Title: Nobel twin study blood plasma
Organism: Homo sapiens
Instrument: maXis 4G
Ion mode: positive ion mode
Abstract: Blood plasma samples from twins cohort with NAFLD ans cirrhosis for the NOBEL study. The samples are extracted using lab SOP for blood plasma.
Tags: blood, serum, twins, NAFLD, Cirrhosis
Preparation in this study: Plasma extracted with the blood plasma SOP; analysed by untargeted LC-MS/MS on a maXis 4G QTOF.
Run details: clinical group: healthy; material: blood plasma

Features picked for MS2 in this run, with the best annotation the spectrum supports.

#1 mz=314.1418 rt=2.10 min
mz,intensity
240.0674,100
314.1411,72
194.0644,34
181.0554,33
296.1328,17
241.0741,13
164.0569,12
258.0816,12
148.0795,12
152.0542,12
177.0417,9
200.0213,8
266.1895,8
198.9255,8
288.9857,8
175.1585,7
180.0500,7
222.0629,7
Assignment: Unknown.

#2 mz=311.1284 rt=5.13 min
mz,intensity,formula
293.1180,100,C19H17O3+
175.0394,57,C10H7O3+
251.0707,36,C16H11O3+
189.0549,17,C11H9O3+
311.1294,14,C19H19O4+ precursor
105.0705,14,C8H9+
294.1227,14,
163.0386,11,C9H7O3+
91.0552,6,C7H7+
309.1295,6,
176.0415,5,
215.0710,4,
121.0261,4,
252.0729,4,
173.0229,4,
119.0866,4,
Assignment: Ion formula C19H19O4+; adduct and structure open. Class: Coumarins and derivatives. Estimated probability 1.00.

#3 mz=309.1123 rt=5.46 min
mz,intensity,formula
163.0394,100,C9H7O3+
251.0718,96,C16H11O3+
309.1117,55,C19H17O4+ precursor
147.0801,18,C10H11O+
252.0740,14,
164.0422,12,
173.0235,10,
223.0758,8,C15H11O2+
183.0817,6,C13H11O+
191.0366,5,
122.0305,4,
155.0869,3,
167.0882,3,
95.0812,3,
148.0831,3,
Assignment: Ion formula C19H17O4+; adduct and structure open. Estimated probability 1.00.

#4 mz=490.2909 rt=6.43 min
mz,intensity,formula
490.2923,100,C22H46NNaO7P+ precursor
104.1074,60,C5H14NO+
431.2168,60,C19H37NaO7P+
487.2803,19,
146.9818,13,C2H5NaO4P+
285.2423,12,C17H33O3+
184.0742,12,
487.7836,11,
432.2187,8,
86.0969,7,C5H12N+
105.1124,5,
488.2874,5,
433.2205,4,
286.2432,3,
162.9449,3,
450.2929,2,
450.2328,2,
431.1415,2,
Assignment: Ion formula C22H46NNaO7P+; adduct and structure open. Estimated probability 1.00.
